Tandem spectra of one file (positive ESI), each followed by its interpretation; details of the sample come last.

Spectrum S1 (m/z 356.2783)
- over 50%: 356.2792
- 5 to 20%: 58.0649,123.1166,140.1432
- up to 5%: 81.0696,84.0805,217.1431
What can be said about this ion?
Ion formula C20H38NO4+; adduct and structure open. Likely class: Fatty Acyls. Confidence 1.00. Elutes at 601 s.
Assigned peaks: 58.0649: C3H8N+; 81.0696: C6H9+; 84.0805: C5H10N+; 123.1166: C9H15+; 140.1432: C9H18N+; 217.1431: C11H21O4+; 356.2792: precursor

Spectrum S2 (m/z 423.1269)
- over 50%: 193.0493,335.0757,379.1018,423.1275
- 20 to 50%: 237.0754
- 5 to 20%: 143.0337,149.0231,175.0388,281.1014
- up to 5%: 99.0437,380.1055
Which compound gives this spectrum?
Best ion formula, uncertain: C20H23O10+. Confidence 0.76. Elutes at 566 s.
Assigned peaks: 99.0437: C5H7O2+; 143.0337: C6H7O4+; 149.0231: C8H5O3+; 175.0388: C10H7O3+; 193.0493: C10H9O4+; 237.0754: C12H13O5+; 281.1014: C14H17O6+; 335.0757: C16H15O8+ (C4H8O2 lost); 379.1018: C18H19O9+ (C2H4O lost); 423.1275: precursor

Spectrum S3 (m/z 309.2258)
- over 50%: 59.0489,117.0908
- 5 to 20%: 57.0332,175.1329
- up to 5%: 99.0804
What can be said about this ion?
C15H33O6+; most likely C15H32O6 as [M+H]+. No structure assigned. Likely class: Organooxygen compounds. Confidence 0.98. Elutes at 479 s.
Assigned peaks: 57.0332: C3H5O+; 59.0489: C3H7O+; 99.0804: C6H11O+; 117.0908: C6H13O2+; 175.1329: C9H19O3+
Possible structures for C15H32O6 [M+H]+ (probability): PPG (5), CC(O)COC(C)COC(C)COC(C)COC(C)CO: 0.30; CC(O)COCC(C)OC(C)COCC(C)OC(C)CO: 0.04; CC(O)COC(C)COCC(C)OCC(C)OCC(C)O: 0.04; not listed: 0.62

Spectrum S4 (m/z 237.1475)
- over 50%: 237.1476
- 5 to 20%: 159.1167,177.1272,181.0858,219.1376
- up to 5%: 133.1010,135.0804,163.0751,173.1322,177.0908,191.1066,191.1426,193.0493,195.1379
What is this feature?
Ion formula C14H21O3+; adduct and structure open. Confidence 1.00. Elutes at 558 s.
Assigned peaks: 133.1010: C10H13+; 135.0804: C9H11O+; 159.1167: C12H15+ (C2H6O3 lost); 163.0751: C10H11O2+ (C4H10O lost); 173.1322: C13H17+ (CH2O2 + H2O lost); 177.0908: C11H13O2+ (C3H8O lost); 177.1272: C12H17O+ (C2H4O2 lost); 181.0858: C10H13O3+ (C4H8 lost); 191.1066: C12H15O2+ (C2H6O lost); 191.1426: C13H19O+ (CH2O2 lost); 195.1379: C12H19O2+ (C2H2O lost); 219.1376: C14H19O2+ (H2O lost); 237.1476: precursor

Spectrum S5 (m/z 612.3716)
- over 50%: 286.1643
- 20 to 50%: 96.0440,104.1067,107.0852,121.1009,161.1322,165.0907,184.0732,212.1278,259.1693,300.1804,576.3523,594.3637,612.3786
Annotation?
Ion formula C32H54NO10+; adduct and structure open. Confidence 0.98. Elutes at 558 s.
Assigned peaks: 96.0440: C5H6NO+; 104.1067: C5H14NO+; 107.0852: C8H11+; 121.1009: C9H13+; 161.1322: C12H17+; 165.0907: C10H13O2+; 184.0732: C9H12O4+•; 212.1278: C11H18NO3+; 259.1693: C17H23O2+; 286.1643: C14H24NO5+; 300.1804: C15H26NO5+; 576.3523: C32H50NO8+ (2 H2O lost); 594.3637: C32H52NO9+ (H2O lost); 612.3786: precursor

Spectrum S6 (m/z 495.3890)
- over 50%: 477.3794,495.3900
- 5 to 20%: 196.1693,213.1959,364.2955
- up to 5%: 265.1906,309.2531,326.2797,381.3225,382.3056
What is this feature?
C27H51N4O4+; most likely C27H50N4O4 as [M+H]+. No structure assigned. Likely class: Lactams. Confidence 0.90. Elutes at 506 s.
Assigned peaks: 196.1693: C12H22NO+; 213.1959: C12H25N2O+; 265.1906: C15H25N2O2+; 309.2531: C18H33N2O2+; 326.2797: C18H36N3O2+; 364.2955: C21H38N3O2+; 382.3056: C21H40N3O3+; 477.3794: C27H49N4O3+ (H2O lost); 495.3900: precursor

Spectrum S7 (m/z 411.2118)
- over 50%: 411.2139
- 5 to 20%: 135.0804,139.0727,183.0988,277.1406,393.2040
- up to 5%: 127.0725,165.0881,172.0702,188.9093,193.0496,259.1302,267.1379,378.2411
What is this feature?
C21H27N6O3+; most likely C21H26N6O3 as [M+H]+. No structure assigned. Likely class: Benzene and substituted derivatives. Confidence 0.91. Elutes at 495 s.
Assigned peaks: 135.0804: C9H11O+; 165.0881: C6H9N6+; 183.0988: C6H11N6O+; 259.1302: C12H15N6O+; 277.1406: C12H17N6O2+; 411.2139: precursor
Possible structures for C21H26N6O3 [M+H]+ (probability): CC(C)(c1ccc(O)cc1)c1ccc(OCC(O)CNc2nc(N)nc(N)n2)cc1 (in silico): 0.21; not listed: 0.79

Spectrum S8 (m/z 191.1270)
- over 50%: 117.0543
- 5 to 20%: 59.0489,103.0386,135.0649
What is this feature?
C9H19O4+; most likely C9H18O4 as [M+H]+. No structure assigned. Confidence 0.95. Elutes at 572 s.
Assigned peaks: 59.0489: C3H7O+; 103.0386: C4H7O3+ (C5H12O lost); 117.0543: C5H9O3+ (C4H10O lost); 135.0649: C5H11O4+ (C4H8 lost)

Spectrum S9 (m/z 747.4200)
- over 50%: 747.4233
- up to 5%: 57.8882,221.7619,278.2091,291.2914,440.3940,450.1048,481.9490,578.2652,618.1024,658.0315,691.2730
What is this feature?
Unassigned. Elutes at 455 s.

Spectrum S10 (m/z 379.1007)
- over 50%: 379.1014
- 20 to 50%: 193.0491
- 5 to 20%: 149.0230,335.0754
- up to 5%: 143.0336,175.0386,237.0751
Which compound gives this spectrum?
Best ion formula, uncertain: C18H19O9+. Confidence 0.76. Elutes at 565 s.
Assigned peaks: 143.0336: C6H7O4+; 149.0230: C8H5O3+; 175.0386: C10H7O3+; 193.0491: C10H9O4+; 237.0751: C12H13O5+; 335.0754: C16H15O8+ (C2H4O lost); 379.1014: precursor

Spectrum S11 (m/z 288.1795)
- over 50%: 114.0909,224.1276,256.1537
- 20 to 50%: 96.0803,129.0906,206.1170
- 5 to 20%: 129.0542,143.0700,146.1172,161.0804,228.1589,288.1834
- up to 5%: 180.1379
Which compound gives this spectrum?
Ion formula C14H26NO5+; adduct and structure open. Likely class: Fatty Acyls. Confidence 1.00. Elutes at 517 s.
Assigned peaks: 96.0803: C6H10N+; 114.0909: C6H12NO+; 129.0542: C6H9O3+; 129.0906: C7H13O2+; 143.0700: C7H11O3+; 146.1172: C7H16NO2+; 161.0804: C7H13O4+; 180.1379: C11H18NO+; 206.1170: C12H16NO2+ (C2H10O3 lost); 224.1276: C12H18NO3+ (C2H8O2 lost); 228.1589: C12H22NO3+ (C2H4O2 lost); 256.1537: C13H22NO4+ (CH4O lost)

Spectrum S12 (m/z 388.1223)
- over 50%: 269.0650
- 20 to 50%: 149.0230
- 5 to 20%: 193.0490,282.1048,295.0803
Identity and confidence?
C16H22NO10+; most likely C16H18O10 as [M+NH4]+. No structure assigned. Confidence 0.97. Elutes at 469 s.
Assigned peaks: 149.0230: C8H5O3+; 193.0490: C10H9O4+; 269.0650: C12H13O7+; 295.0803: C14H15O7+ (C2H7NO3 lost)

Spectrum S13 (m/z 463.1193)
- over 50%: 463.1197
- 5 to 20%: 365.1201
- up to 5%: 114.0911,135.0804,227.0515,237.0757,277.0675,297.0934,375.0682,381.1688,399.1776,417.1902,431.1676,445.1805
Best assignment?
C20H24NaO11+; most likely C20H24O11 as [M+Na]+. No structure assigned. Likely class: Carboxylic acids and derivatives. Confidence 0.92. Elutes at 532 s.
Assigned peaks: 135.0804: C9H11O+; 227.0515: C8H12NaO6+; 237.0757: C12H13O5+; 277.0675: C12H14NaO6+; 297.0934: C12H18NaO7+; 365.1201: C16H22NaO8+ (C4H2O3 lost); 375.0682: C16H16NaO9+ (C4H8O2 lost); 463.1197: precursor
Possible structures for C20H24O11 [M+Na]+ (probability): O=C(O)C=CC(=O)OCCOCCOC(=O)c1ccccc1C(=O)OCCOCCO (in silico): 0.13; not listed: 0.87

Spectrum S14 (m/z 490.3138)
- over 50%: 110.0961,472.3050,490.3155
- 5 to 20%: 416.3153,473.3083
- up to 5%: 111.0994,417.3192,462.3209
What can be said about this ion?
Best ion formula, uncertain: C28H44NO6+. Confidence 0.62. Elutes at 551 s.
Assigned peaks: 110.0961: C7H12N+; 416.3153: C26H42NO3+ (C2H2O3 lost); 462.3209: C27H44NO5+ (CO lost); 472.3050: C28H42NO5+ (H2O lost); 490.3155: precursor

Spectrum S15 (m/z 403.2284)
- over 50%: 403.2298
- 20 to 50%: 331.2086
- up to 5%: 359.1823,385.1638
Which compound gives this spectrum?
C18H36NaO8+; most likely C18H36O8 as [M+Na]+. No structure assigned. Likely class: Carboxylic acids and derivatives. Confidence 0.98. Elutes at 584 s.
Assigned peaks: 331.2086: C15H32NaO6+ (C3H4O2 lost); 403.2298: precursor
Possible structures for C18H36O8 [M+Na]+ (probability): CCC(C)COCCOCCOCCOCCOCCOCCC(=O)O: 0.27; CCCCCOCCOCCOCCOCCOCCOCCC(=O)O: 0.22; CC(O)COC(C)COC(C)COC(C)COC(C)COCCC(=O)O: 0.05; not listed: 0.46

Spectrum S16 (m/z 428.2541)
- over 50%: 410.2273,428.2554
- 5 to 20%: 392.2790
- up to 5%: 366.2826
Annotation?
Unassigned. Elutes at 529 s.

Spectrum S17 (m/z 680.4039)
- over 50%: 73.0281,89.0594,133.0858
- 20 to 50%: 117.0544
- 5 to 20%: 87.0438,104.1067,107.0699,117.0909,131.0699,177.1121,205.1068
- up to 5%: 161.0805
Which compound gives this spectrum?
C29H62NO16+; most likely C29H58O16 as [M+NH4]+. No structure assigned. Likely class: Carboxylic acids and derivatives. Confidence 0.90. Elutes at 485 s.
Assigned peaks: 73.0281: C3H5O2+; 87.0438: C4H7O2+; 89.0594: C4H9O2+; 107.0699: C4H11O3+; 117.0544: C5H9O3+; 117.0909: C6H13O2+; 131.0699: C6H11O3+; 133.0858: C6H13O3+; 161.0805: C7H13O4+; 177.1121: C8H17O4+; 205.1068: C9H17O5+
Possible structures for C29H58O16 [M+NH4]+ (probability): O=COCCOCCOCCOCCOCCOCCOCCOCCOCCOCCOCCOCCOCCOCCO (in silico): 0.18; O=C(O)CCOCCOCCOCCOCCOCCOCCOCCOCCOCCOCCOCCOCCOCCO: 0.07; COC(=O)COCCOCCOCCOCCOCCOCCOCCOCCOCCOCCOCCOCCOCCO: 0.04; not listed: 0.71

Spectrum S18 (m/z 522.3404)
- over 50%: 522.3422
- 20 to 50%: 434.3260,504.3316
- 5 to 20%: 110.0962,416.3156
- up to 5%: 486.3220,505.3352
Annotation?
Best ion formula, uncertain: C29H48NO7+. Confidence 0.70. Elutes at 556 s.
Assigned peaks: 110.0962: C7H12N+; 416.3156: C26H42NO3+; 434.3260: C26H44NO4+ (C3H4O3 lost); 504.3316: C29H46NO6+ (H2O lost); 522.3422: precursor

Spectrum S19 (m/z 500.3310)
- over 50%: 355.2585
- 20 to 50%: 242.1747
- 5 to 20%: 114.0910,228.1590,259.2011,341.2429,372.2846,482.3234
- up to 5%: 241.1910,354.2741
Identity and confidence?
C25H46N3O7+; most likely C25H45N3O7 as [M+H]+. No structure assigned. Likely class: Fatty Acyls. Confidence 0.97. Elutes at 508 s.
Assigned peaks: 114.0910: C6H12NO+; 228.1590: C12H22NO3+; 241.1910: C13H25N2O2+; 242.1747: C13H24NO3+; 259.2011: C13H27N2O3+; 341.2429: C18H33N2O4+; 354.2741: C19H36N3O3+; 355.2585: C19H35N2O4+; 372.2846: C19H38N3O4+

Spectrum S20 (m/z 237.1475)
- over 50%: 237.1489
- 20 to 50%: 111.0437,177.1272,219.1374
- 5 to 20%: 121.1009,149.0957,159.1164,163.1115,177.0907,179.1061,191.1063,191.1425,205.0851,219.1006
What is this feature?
C14H21O3+; most likely C14H20O3 as [M+H]+. No structure assigned. Confidence 0.92. Elutes at 604 s.
Assigned peaks: 111.0437: C6H7O2+; 121.1009: C9H13+; 149.0957: C10H13O+ (C4H8O2 lost); 159.1164: C12H15+ (C2H6O3 lost); 163.1115: C11H15O+ (C3H6O2 lost); 177.0907: C11H13O2+ (C3H8O lost); 177.1272: C12H17O+ (C2H4O2 lost); 179.1061: C11H15O2+ (C3H6O lost); 191.1063: C12H15O2+ (C2H6O lost); 191.1425: C13H19O+ (CH2O2 lost); 219.1374: C14H19O2+ (H2O lost); 237.1489: precursor

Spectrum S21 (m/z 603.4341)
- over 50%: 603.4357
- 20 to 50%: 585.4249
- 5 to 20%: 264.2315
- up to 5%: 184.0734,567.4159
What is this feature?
Ion formula C35H59N2O6+; adduct and structure open. Confidence 0.98. Elutes at 592 s.
Assigned peaks: 264.2315: C17H30NO+; 567.4159: C35H55N2O4+ (2 H2O lost); 585.4249: C35H57N2O5+ (H2O lost); 603.4357: precursor

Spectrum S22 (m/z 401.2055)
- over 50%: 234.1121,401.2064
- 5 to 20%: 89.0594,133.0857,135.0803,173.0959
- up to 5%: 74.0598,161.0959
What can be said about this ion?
C22H29N2O5+; most likely C22H28N2O5 as [M+H]+. No structure assigned. Confidence 0.86. Elutes at 474 s.
Assigned peaks: 74.0598: C3H8NO+; 135.0803: C9H11O+; 161.0959: C11H13O+; 173.0959: C12H13O+; 234.1121: C13H16NO3+; 401.2064: precursor
Possible structures for C22H28N2O5 [M+H]+ (probability): CC(Cc1ccc(OCC2CNC(=O)O2)cc1)NCC(O)COc1ccccc1 (in silico): 0.20; not listed: 0.80

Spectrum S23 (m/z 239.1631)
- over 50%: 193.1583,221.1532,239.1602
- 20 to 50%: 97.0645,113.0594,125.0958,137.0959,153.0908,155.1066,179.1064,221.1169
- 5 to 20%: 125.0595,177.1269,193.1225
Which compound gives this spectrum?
Ion formula C14H23O3+; adduct and structure open. Confidence 1.00. Elutes at 513 s.
Assigned peaks: 97.0645: C6H9O+; 113.0594: C6H9O2+; 125.0595: C7H9O2+; 125.0958: C8H13O+; 137.0959: C9H13O+; 153.0908: C9H13O2+ (C5H10O lost); 155.1066: C9H15O2+ (C5H8O lost); 177.1269: C12H17O+ (C2H6O2 lost); 179.1064: C11H15O2+ (C3H8O lost); 193.1225: C12H17O2+ (C2H6O lost); 193.1583: C13H21O+ (CH2O2 lost); 221.1532: C14H21O2+ (H2O lost)

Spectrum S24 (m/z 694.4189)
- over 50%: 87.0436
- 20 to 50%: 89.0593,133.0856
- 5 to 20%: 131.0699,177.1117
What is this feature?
C30H64NO16+; most likely C30H60O16 as [M+NH4]+. No structure assigned. Likely class: Organooxygen compounds. Confidence 0.98. Elutes at 509 s.
Assigned peaks: 87.0436: C4H7O2+; 89.0593: C4H9O2+; 131.0699: C6H11O3+; 133.0856: C6H13O3+; 177.1117: C8H17O4+
Possible structures for C30H60O16 [M+NH4]+ (probability): CC(=O)OCCOCCOCCOCCOCCOCCOCCOCCOCCOCCOCCOCCOCCOCCO (in silico): 0.18; not listed: 0.82

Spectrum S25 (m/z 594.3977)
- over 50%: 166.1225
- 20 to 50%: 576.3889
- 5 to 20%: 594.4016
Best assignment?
Ion formula C33H56NO8+; adduct and structure open. Confidence 0.94. Elutes at 487 s.
Assigned peaks: 166.1225: C10H16NO+; 576.3889: C33H54NO7+ (H2O lost); 594.4016: precursor

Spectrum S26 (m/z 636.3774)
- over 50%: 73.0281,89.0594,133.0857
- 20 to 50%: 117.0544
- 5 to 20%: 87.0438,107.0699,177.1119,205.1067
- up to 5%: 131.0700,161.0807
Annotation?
C27H58NO15+; most likely C27H54O15 as [M+NH4]+. No structure assigned. Confidence 0.98. Elutes at 466 s.
Assigned peaks: 73.0281: C3H5O2+; 87.0438: C4H7O2+; 89.0594: C4H9O2+; 107.0699: C4H11O3+; 117.0544: C5H9O3+; 131.0700: C6H11O3+; 133.0857: C6H13O3+; 161.0807: C7H13O4+; 177.1119: C8H17O4+; 205.1067: C9H17O5+
Possible structures for C27H54O15 [M+NH4]+ (probability): O=C(O)CCOCCOCCOCCOCCOCCOCCOCCOCCOCCOCCOCCOCCO: 0.16; O=COCCOCCOCCOCCOCCOCCOCCOCCOCCOCCOCCOCCOCCO (in silico): 0.11; COC(=O)COCCOCCOCCOCCOCCOCCOCCOCCOCCOCCOCCOCCO: 0.07; not listed: 0.66

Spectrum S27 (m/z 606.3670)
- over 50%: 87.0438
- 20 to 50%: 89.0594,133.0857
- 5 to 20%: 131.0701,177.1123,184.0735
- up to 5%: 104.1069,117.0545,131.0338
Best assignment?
C26H56NO14+; most likely C26H52O14 as [M+NH4]+. No structure assigned. Confidence 0.98. Elutes at 475 s.
Assigned peaks: 87.0438: C4H7O2+; 89.0594: C4H9O2+; 117.0545: C5H9O3+; 131.0338: C5H7O4+; 131.0701: C6H11O3+; 133.0857: C6H13O3+; 177.1123: C8H17O4+
Possible structures for C26H52O14 [M+NH4]+ (probability): CC(=O)OCCOCCOCCOCCOCCOCCOCCOCCOCCOCCOCCOCCO (in silico): 0.23; not listed: 0.77

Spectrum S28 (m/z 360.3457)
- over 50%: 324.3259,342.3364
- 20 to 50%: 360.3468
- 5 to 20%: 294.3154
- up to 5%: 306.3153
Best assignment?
C21H46NO3+; most likely C21H45NO3 as [M+H]+. No structure assigned. Confidence 0.98. Elutes at 535 s.
Assigned peaks: 294.3154: C20H40N+ (CH6O3 lost); 306.3153: C21H40N+ (3 H2O lost); 324.3259: C21H42NO+ (2 H2O lost); 342.3364: C21H44NO2+ (H2O lost); 360.3468: precursor

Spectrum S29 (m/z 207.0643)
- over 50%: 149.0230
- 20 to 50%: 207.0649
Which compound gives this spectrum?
Ion formula C11H11O4+; adduct and structure open. Likely class: Benzene and substituted derivatives. Confidence 0.99. Elutes at 518 s.
Assigned peaks: 149.0230: C8H5O3+ (C3H6O lost); 207.0649: precursor
Possible structures for C11H10O4 [M+H]+ (probability): 2-prop-2-enoxycarbonylbenzoic acid, C=CCOC(=O)c1ccccc1C(=O)O: 0.15; not listed: 0.85

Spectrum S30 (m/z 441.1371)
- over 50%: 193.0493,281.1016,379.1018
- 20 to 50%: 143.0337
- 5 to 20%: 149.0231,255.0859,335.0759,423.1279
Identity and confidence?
Ion formula C20H25O11+; adduct and structure open. Confidence 0.97. Elutes at 562 s.
Assigned peaks: 143.0337: C6H7O4+; 149.0231: C8H5O3+; 193.0493: C10H9O4+; 255.0859: C12H15O6+; 281.1016: C14H17O6+; 335.0759: C16H15O8+; 379.1018: C18H19O9+ (C2H6O2 lost); 423.1279: C20H23O10+ (H2O lost)

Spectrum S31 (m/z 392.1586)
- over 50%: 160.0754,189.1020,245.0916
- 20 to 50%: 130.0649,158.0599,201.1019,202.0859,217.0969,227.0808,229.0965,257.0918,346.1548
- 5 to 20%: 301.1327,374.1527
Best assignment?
C22H22N3O4+; most likely C22H21N3O4 as [M+H]+. No structure assigned. Confidence 0.96. Elutes at 597 s.
Assigned peaks: 130.0649: C9H8N+; 158.0599: C10H8NO+; 160.0754: C10H10NO+; 189.1020: C11H13N2O+; 201.1019: C12H13N2O+; 202.0859: C12H12NO2+; 217.0969: C12H13N2O2+; 227.0808: C13H11N2O2+; 229.0965: C13H13N2O2+; 245.0916: C13H13N2O3+; 257.0918: C14H13N2O3+; 301.1327: C20H17N2O+ (C2H5NO3 lost); 346.1548: C21H20N3O2+ (CH2O2 lost)
Possible structures for C22H21N3O4 [M+H]+ (probability): N#CCCOc1ccc(C2OC(c3c[nH]c4ccccc34)C(=O)NC2CO)cc1: 0.23; N#CCCOc1ccc(C(O)C2COC(c3c[nH]c4ccccc34)C(=O)N2)cc1: 0.13; not listed: 0.64

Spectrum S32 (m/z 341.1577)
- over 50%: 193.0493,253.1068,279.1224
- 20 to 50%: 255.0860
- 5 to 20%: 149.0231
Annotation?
C17H25O7+; most likely C17H24O7 as [M+H]+. No structure assigned. Likely class: Benzene and substituted derivatives. Confidence 0.96. Elutes at 608 s.
Assigned peaks: 149.0231: C8H5O3+; 193.0493: C10H9O4+; 253.1068: C13H17O5+ (C4H8O2 lost); 255.0860: C12H15O6+ (C5H10O lost); 279.1224: C15H19O5+ (C2H6O2 lost)

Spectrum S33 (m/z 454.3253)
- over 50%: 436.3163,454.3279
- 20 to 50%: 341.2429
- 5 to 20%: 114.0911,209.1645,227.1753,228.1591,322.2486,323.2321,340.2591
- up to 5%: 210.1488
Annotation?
C24H44N3O5+; most likely C24H43N3O5 as [M+H]+. No structure assigned. Confidence 0.89. Elutes at 514 s.
Assigned peaks: 114.0911: C6H12NO+; 209.1645: C12H21N2O+; 210.1488: C12H20NO2+; 227.1753: C12H23N2O2+; 228.1591: C12H22NO3+; 322.2486: C18H32N3O2+; 323.2321: C18H31N2O3+; 340.2591: C18H34N3O3+; 341.2429: C18H33N2O4+; 436.3163: C24H42N3O4+ (H2O lost); 454.3279: precursor
Possible structures for C24H43N3O5 [M+H]+ (probability): O=C1CCCCCNC(=O)CCCCCOC(=O)CCCCCNC(=O)CCCCCN1 (in silico): 0.19; not listed: 0.81

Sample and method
Source given for the study: environmental samples
Mass spectrometer: LTQ Orbitrap Elite
Material: bulk seawater dissolved organic matter
Extract: solid phase extraction, PPL 200 mg
Data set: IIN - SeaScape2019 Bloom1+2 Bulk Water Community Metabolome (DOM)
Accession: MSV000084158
